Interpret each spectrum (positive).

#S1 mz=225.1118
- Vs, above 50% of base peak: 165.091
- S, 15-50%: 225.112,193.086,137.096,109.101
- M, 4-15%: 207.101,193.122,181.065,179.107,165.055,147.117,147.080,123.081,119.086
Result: Peaks explained: 193.086 C11H13O3+, 165.091 C10H13O2+. Ion C12H17O4+, likely [M+H]+ of C12H16O4; structure open. (p = 0.90). Elutes at 5.6 min.
Possible structures for C12H16O4 [M+H]+ (probability): 24% COC(=O)C12CCC(C)(C(=O)C1=O)C2(C)C; 24% CC(=O)OC1CC2C(=O)C(=O)C1(C)C2(C)C; 12% methyl 5-methyl-2,6-dioxobicyclo[3.3.1]nonane-1-carboxylate, COC(=O)C12CCC(=O)C(C)(CCC1=O)C2; 9% C=C(C)C1(C(=O)OC)CCC(=O)C(C)C1=O; 31% something else

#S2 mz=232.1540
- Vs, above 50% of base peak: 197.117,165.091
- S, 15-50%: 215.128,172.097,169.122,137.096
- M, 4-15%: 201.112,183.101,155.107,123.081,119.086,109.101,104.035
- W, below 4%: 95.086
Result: Peaks explained: 197.117 C11H17O3+, 165.091 C10H13O2+, 137.096 C9H13O+. Ion formula C11H22NO4+; adduct and structure open. (p = 1.00). Elutes at 5.7 min.

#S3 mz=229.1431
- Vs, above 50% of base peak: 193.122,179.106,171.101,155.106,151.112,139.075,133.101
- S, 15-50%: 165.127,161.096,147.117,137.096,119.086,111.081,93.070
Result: Peaks explained: 193.122 C12H17O2+, 179.106 C11H15O2+. Ion C12H21O4+, likely [M+H]+ of C12H20O4; structure open. (p = 0.85). Elutes at 5.7 min.

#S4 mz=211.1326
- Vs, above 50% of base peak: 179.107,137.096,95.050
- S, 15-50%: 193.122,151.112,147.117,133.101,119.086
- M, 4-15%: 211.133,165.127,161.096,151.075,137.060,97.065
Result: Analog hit: Methyl jasmonate | CCC=CCC1C(=O)CCC1CC(=O)OC | [M+H]+ | delta -14.0157 | -CH2. That gives C12H18O3 ([M+H]+). Most simply one CH2 fewer (demethylated form or lower homolog), position undetermined. Treat the relationship as a lead only. Elutes at 5.7 min.

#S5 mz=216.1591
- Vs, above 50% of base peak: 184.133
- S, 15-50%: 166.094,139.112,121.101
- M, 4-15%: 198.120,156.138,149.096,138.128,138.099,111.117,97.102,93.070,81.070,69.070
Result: Peaks explained: 184.133 C10H18NO2+, 156.138 C9H18NO+, 139.112 C9H15O+, 121.101 C9H13+. Ion C11H22NO3+, likely [M+H]+ of C11H21NO3; structure open. Class: Fatty Acyls. (p = 0.98). Elutes at 5.7 min.

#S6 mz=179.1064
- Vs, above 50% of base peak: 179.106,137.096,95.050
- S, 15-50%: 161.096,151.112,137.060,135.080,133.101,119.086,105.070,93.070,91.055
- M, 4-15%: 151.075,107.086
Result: Fragments: 161.096 C11H13O+, 151.112 C10H15O+, 137.096 C9H13O+, 133.101 C10H13+, 119.086 C9H11+, 95.050 C6H7O+. Ion formula C11H15O2+; adduct and structure open. (p = 1.00). Elutes at 5.7 min.

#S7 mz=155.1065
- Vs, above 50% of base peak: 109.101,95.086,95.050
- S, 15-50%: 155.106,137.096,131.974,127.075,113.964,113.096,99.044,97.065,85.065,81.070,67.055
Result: Ion formula C9H15O2+; adduct and structure open. (p = 1.00). Elutes at 5.7 min.

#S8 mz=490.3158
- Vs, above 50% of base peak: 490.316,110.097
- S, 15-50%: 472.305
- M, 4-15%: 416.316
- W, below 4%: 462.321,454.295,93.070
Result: Assigned ions: 472.305 C28H42NO5+, 416.316 C26H42NO3+, 110.097 C7H12N+. Ion formula C28H44NO6+; adduct and structure open. (p = 1.00). Elutes at 5.7 min.

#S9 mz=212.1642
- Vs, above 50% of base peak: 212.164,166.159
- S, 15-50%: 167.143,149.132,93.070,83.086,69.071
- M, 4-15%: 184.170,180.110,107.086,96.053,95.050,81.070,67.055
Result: Assigned ions: 166.159 C11H20N+, 149.132 C11H17+, 83.086 C6H11+. Ion formula C12H22NO2+; adduct and structure open. (p = 1.00). Elutes at 5.7 min.
Possible structures (probability): 16% azacyclotridecane-2,13-dione, O=C1CCCCCCCCCCC(=O)N1 as [M+H]+; 9% 12-amino-12-oxododecanoic acid, NC(=O)CCCCCCCCCCC(=O)O as [M+H-H2O]+ (in silico); 75% something else

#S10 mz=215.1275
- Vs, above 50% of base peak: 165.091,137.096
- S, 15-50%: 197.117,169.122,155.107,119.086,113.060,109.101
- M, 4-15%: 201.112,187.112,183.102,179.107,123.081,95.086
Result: Fragments: 165.091 C10H13O2+, 137.096 C9H13O+. Ion C11H19O4+, likely [M+H]+ of C11H18O4; structure open. (p = 0.98). Elutes at 5.8 min.

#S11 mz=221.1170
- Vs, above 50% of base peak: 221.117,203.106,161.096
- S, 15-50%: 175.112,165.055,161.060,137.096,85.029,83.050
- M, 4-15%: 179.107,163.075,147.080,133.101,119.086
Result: Fragments: 203.106 C13H15O2+, 165.055 C9H9O3+, 161.096 C11H13O+, 137.096 C9H13O+, 85.029 C4H5O2+, 83.050 C5H7O+. Ion formula C13H17O3+; adduct and structure open. (p = 1.00). Elutes at 5.8 min.

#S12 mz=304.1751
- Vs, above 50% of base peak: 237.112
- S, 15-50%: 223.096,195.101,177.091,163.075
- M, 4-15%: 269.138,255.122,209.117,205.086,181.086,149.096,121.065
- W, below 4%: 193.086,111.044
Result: Fragment formulas: 237.112 C13H17O4+, 223.096 C12H15O4+, 205.086 C12H13O3+, 195.101 C11H15O3+, 177.091 C11H13O2+, 163.075 C10H11O2+. Ion C14H26NO6+, likely [M+NH4]+ of C14H22O6; structure open. (p = 0.99). Elutes at 5.8 min.

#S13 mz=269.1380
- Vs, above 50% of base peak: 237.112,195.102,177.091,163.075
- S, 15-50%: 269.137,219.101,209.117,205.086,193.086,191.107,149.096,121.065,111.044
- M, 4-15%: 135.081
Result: Main product ions: 237.112 C13H17O4+, 195.102 C11H15O3+, 177.091 C11H13O2+, 163.075 C10H11O2+. Ion formula C14H21O5+; adduct and structure open. (p = 1.00). Elutes at 5.8 min.

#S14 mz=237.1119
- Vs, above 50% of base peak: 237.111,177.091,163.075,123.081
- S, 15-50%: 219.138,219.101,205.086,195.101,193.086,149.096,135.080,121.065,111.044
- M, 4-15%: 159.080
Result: Ion formula C13H17O4+; adduct and structure open. (p = 1.00). Elutes at 5.8 min.

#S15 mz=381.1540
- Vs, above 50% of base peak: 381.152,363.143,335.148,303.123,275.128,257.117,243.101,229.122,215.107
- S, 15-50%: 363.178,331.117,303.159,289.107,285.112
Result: No annotation. Elutes at 5.9 min.

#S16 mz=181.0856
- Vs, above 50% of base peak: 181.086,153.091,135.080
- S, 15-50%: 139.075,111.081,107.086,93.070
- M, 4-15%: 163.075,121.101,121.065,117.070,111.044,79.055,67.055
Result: Assigned ions: 153.091 C9H13O2+, 139.075 C8H11O2+, 135.080 C9H11O+, 93.070 C7H9+. Ion formula C10H13O3+; adduct and structure open. (p = 1.00). Elutes at 6.0 min.

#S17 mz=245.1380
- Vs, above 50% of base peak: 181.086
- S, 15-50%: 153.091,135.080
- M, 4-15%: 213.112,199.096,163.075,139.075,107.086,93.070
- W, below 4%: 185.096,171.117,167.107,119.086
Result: Ion C12H21O5+, likely [M+H]+ of C12H20O5; structure open. (p = 0.98). Elutes at 6.1 min.

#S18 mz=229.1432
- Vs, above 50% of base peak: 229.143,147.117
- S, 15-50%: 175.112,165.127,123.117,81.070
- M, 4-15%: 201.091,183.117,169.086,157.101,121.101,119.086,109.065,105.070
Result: Assigned ions: 175.112 C12H15O+, 165.127 C11H17O+, 157.101 C12H13+, 147.117 C11H15+, 123.117 C9H15+, 81.070 C6H9+. Level 3: C12H20O4 | [M+H]+ | FA 12:2;O2 or isomer. Elutes at 6.1 min.

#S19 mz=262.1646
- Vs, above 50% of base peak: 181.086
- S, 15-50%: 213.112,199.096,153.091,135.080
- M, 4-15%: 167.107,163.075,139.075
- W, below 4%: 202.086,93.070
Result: Fragments: 213.112 C11H17O4+, 199.096 C10H15O4+, 181.086 C10H13O3+, 135.080 C9H11O+. Ion formula C12H24NO5+; adduct and structure open. (p = 1.00). Elutes at 6.1 min.

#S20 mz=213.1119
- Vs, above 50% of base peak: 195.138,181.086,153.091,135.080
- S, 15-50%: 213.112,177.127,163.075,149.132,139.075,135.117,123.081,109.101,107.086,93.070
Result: Ion formula C11H17O4+; adduct and structure open. (p = 1.00). Elutes at 6.1 min.

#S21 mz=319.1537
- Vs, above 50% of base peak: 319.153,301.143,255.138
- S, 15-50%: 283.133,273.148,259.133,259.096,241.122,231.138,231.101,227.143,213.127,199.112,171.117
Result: Assigned ions: 301.143 C18H21O4+, 255.138 C17H19O2+. Ion formula C18H23O5+; adduct and structure open. (p = 1.00). Elutes at 6.1 min.

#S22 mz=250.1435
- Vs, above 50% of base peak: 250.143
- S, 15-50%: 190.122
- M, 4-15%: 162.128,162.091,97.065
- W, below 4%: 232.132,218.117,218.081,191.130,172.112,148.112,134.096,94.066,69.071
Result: Peaks explained: 190.122 C12H16NO+, 97.065 C6H9O+. Ion formula C14H20NO3+; adduct and structure open. (p = 1.00). Elutes at 6.2 min.

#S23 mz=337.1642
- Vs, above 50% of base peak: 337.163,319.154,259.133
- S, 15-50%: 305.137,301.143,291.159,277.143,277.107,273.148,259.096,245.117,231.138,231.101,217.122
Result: No annotation. Elutes at 6.2 min.

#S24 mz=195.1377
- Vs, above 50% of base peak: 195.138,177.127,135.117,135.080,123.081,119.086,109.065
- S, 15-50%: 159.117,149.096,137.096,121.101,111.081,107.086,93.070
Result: Peaks explained: 177.127 C12H17O+, 135.117 C10H15+, 135.080 C9H11O+, 123.081 C8H11O+, 119.086 C9H11+, 109.065 C7H9O+. Ion formula C12H19O2+; adduct and structure open. (p = 1.00). Elutes at 6.2 min.

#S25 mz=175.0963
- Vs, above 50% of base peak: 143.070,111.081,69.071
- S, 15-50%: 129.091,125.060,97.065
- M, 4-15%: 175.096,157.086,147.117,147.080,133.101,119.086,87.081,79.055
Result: Main product ions: 143.070 C7H11O3+, 69.071 C5H9+. Ion formula C8H15O4+; adduct and structure open. Possibly formed in the source. (p = 1.00). Elutes at 6.2 min.

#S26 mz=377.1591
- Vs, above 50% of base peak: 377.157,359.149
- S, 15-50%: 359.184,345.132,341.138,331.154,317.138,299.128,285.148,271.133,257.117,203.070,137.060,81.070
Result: Not annotated. Elutes at 6.3 min.

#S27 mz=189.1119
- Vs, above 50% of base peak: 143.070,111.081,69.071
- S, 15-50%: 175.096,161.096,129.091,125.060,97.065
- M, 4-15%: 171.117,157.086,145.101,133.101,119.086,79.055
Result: Main product ions: 175.096 C8H15O4+, 143.070 C7H11O3+, 111.081 C7H11O+, 69.071 C5H9+. Ion C9H17O4+, likely [M+H]+ of C9H16O4; structure open. (p = 0.96). Elutes at 6.3 min.

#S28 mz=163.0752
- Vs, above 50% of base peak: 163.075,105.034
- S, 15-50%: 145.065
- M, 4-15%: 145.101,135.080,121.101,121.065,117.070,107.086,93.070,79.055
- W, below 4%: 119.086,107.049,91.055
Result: Fragment formulas: 145.065 C10H9O+, 135.080 C9H11O+, 117.070 C9H9+, 105.034 C7H5O+. Ion formula C10H11O2+; adduct and structure open. (p = 1.00). Elutes at 6.3 min.

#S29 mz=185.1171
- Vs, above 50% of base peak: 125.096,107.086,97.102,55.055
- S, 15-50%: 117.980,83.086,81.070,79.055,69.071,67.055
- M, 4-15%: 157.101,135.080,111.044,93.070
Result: Peaks explained: 125.096 C8H13O+, 107.086 C8H11+, 97.102 C7H13+, 83.086 C6H11+, 79.055 C6H7+, 55.055 C4H7+. Level 3: related to the [M+H-H2O]+ ion of Azelaic acid, O=C(O)CCCCCCCC(=O)O, with +CH2 (+14.0157 Da). That gives C10H17O3+. The link is tentative. Elutes at 6.3 min.

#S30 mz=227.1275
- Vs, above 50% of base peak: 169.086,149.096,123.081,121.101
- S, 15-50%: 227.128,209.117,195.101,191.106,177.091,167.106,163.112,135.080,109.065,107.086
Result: Fragment formulas: 169.086 C9H13O3+, 149.096 C10H13O+, 123.081 C8H11O+, 121.101 C9H13+. Ion C12H19O4+, likely [M+H]+ of C12H18O4; structure open. (p = 0.84). Elutes at 6.4 min.

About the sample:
Source given for the study: environmental samples
Sample: extract: PPL solid-phase extraction; material: marine dissolved organic matter, PPL extract; method: laboratory 9
Project: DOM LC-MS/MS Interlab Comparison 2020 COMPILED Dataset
